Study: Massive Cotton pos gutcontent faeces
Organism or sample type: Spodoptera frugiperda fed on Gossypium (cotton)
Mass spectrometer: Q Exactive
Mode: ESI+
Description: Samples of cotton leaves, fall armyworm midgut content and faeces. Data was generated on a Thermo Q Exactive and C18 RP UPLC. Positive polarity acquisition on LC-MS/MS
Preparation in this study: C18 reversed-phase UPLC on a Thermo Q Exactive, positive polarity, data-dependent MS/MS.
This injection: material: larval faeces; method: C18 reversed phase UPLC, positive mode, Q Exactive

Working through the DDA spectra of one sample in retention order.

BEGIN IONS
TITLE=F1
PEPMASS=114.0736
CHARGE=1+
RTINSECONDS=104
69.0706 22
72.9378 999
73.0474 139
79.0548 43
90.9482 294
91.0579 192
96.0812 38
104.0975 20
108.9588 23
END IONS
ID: Unassigned.

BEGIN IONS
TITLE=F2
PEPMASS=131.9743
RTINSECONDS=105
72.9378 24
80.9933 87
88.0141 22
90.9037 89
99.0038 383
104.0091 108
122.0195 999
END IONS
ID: Not annotated.

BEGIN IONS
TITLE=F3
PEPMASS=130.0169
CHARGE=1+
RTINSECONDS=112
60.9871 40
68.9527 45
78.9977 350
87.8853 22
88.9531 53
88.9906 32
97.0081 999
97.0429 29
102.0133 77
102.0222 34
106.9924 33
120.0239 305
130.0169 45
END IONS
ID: Unassigned.

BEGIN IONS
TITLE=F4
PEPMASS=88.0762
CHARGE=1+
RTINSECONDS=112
56.9654 191
59.0592 65
60.0451 592 C2H6NO+ (loss of C2H4)
64.9674 54
68.9084 61
70.0658 695 C4H8N+ (loss of H2O)
71.0133 213
71.0498 83 C4H7O+ (loss of NH3)
88.0763 999 precursor
END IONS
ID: Likely formula C4H9NO ([M+H]+, ion C4H10NO+).
Possible structures for C4H9NO [M+H]+ (probability): N-ethylacetamide, CCNC(C)=O: 0.43 | 3-methylazetidin-2-ol, CC1CNC1O: 0.06 | 1-methylazetidin-2-ol, CN1CCC1O: 0.06 | 2-methylazetidin-2-ol, CC1(O)CCN1: 0.04 | something else: 0.41

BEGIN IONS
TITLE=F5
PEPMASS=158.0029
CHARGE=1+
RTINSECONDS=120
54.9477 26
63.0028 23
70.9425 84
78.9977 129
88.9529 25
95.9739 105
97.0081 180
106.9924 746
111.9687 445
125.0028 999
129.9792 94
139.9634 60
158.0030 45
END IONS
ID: Not annotated.

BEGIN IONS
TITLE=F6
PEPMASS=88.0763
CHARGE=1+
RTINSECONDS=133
56.9655 248
58.0657 62 C3H8N+ (loss of CH2O)
60.0451 558 C2H6NO+ (loss of C2H4)
69.0259 57
69.0382 63
70.0658 719 C4H8N+ (loss of H2O)
71.0135 173
71.0496 71 C4H7O+ (loss of NH3)
88.0763 999 precursor
END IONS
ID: Likely formula C4H9NO ([M+H]+, ion C4H10NO+).
Possible structures for C4H9NO [M+H]+ (probability): N-ethylacetamide, CCNC(C)=O: 0.43 | 3-methylazetidin-2-ol, CC1CNC1O: 0.06 | 1-methylazetidin-2-ol, CN1CCC1O: 0.06 | 2-methylazetidin-2-ol, CC1(O)CCN1: 0.04 | something else: 0.41

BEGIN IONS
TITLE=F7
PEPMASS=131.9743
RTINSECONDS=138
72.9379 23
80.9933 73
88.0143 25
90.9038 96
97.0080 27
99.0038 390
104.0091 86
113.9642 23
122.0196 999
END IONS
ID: Unknown.

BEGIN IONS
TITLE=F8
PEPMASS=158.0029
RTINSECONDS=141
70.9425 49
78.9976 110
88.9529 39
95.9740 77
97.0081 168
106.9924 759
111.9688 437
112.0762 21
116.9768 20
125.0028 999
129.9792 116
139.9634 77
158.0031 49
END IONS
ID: No confident match or formula.

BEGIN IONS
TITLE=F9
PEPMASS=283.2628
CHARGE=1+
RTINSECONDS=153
52.9726 52
57.0705 84 C4H9+
67.0549 86 C5H7+
69.0706 75 C5H9+
71.0498 82 C4H7O+
81.0705 163 C6H9+
82.9100 51
83.0861 131 C6H11+
85.0814 54
95.0861 257 C7H11+ (loss of C11H24O2)
97.1017 150 C7H13+ (loss of C11H22O2)
109.1015 163 C8H13+ (loss of C10H22O2)
121.1015 77 C9H13+ (loss of C9H22O2)
123.1171 92 C9H15+ (loss of C9H20O2)
135.1170 83 C10H15+ (loss of C8H20O2)
177.2068 62
185.0525 57
190.1263 60
213.8884 98
218.8677 71
218.9804 57
231.8996 119
236.8786 109
241.8838 152
247.2431 54 C18H31+ (loss of 2 H2O)
259.8925 92
264.8711 57
264.9051 73
283.2630 999 precursor
END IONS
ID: Ion formula C18H35O2+; adduct and structure open.

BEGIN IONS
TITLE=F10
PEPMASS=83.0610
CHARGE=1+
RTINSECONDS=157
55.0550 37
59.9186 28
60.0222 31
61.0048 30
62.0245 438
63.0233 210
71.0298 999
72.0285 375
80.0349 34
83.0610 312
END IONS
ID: No confident match or formula.

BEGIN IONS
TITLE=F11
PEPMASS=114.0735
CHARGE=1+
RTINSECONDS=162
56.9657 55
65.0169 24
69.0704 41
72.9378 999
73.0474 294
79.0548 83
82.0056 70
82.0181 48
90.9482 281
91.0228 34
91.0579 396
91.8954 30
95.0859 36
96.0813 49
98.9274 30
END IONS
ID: No annotation.

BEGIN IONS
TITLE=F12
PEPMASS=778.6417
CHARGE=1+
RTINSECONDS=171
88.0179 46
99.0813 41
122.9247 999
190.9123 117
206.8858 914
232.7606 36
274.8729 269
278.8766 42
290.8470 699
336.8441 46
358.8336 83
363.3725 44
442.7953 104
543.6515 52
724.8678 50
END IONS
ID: No confident match or formula.

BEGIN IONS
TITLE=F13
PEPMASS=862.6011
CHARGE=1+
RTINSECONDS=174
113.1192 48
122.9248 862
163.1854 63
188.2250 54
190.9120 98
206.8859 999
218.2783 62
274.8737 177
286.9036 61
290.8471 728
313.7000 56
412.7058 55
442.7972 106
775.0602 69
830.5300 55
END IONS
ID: No annotation.

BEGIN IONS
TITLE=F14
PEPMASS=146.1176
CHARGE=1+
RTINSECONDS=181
56.0501 141 C3H6N+ (loss of C4H10O2)
57.0342 469 C3H5O+ (loss of C4H11NO)
72.0449 49 C3H6NO+ (loss of C4H10O)
72.9498 33
86.0607 56 C4H8NO+ (loss of C3H8O)
87.0445 37 C4H7O2+ (loss of C3H9N)
98.0605 97 C5H8NO+ (loss of C2H8O)
104.0711 43 C4H10NO2+ (loss of C3H6)
105.0549 34
128.0708 140
146.1177 999 precursor
END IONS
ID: Ion formula C7H16NO2+; adduct and structure open.

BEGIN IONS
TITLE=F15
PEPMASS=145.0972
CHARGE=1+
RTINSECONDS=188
59.0611 138 C2H7N2+ (loss of C4H6O2)
69.0342 11
86.0606 556 C4H8NO+ (loss of C2H5NO)
87.0446 419 C4H7O2+ (loss of C2H6N2)
104.0710 74 C4H10NO2+ (loss of C2H3N)
122.0195 93
127.0868 93 C6H11N2O+ (loss of H2O)
145.0973 999 precursor
END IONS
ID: Likely formula C6H12N2O2 ([M+H]+, ion C6H13N2O2+). Class: Carboxylic acids and derivatives.
Possible structures for C6H12N2O2 [M+H]+ (probability): CC(N)=NCCCC(=O)O (in silico): 0.12 | something else: 0.88

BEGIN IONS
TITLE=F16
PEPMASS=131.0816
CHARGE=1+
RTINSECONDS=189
55.0186 11
59.0611 138 C2H7N2+ (loss of C3H4O2)
71.0611 336 C3H7N2+ (loss of C2H4O2)
72.0451 414 C3H6NO+ (loss of C2H5NO)
73.0291 77 C3H5O2+ (loss of C2H6N2)
75.0267 10
84.9362 9
85.0484 13
90.0555 254 C3H8NO2+ (loss of C2H3N)
94.0581 9
103.0645 9
113.0713 265 C5H9N2O+ (loss of H2O)
114.0553 73 C5H8NO2+ (loss of NH3)
131.0817 999 precursor
END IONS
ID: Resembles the [M+H]+ spectrum of 3-Guanidinopropionic acid (N=C(N)NCCC(=O)O, m/z 132.0768); the precursor differs by +CH -N. That gives C5H10N2O2 ([M+H]+).

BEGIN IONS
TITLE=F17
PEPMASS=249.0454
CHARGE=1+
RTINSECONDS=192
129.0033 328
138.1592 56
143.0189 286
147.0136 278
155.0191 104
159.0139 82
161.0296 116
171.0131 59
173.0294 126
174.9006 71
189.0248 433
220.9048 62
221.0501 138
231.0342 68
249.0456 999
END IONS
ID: Unassigned.

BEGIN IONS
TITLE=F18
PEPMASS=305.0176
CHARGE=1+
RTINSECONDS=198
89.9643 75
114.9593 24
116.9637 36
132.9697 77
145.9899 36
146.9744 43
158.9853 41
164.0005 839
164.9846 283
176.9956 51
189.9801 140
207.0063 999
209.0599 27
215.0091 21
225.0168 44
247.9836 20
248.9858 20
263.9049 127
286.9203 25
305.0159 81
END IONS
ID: Not annotated.
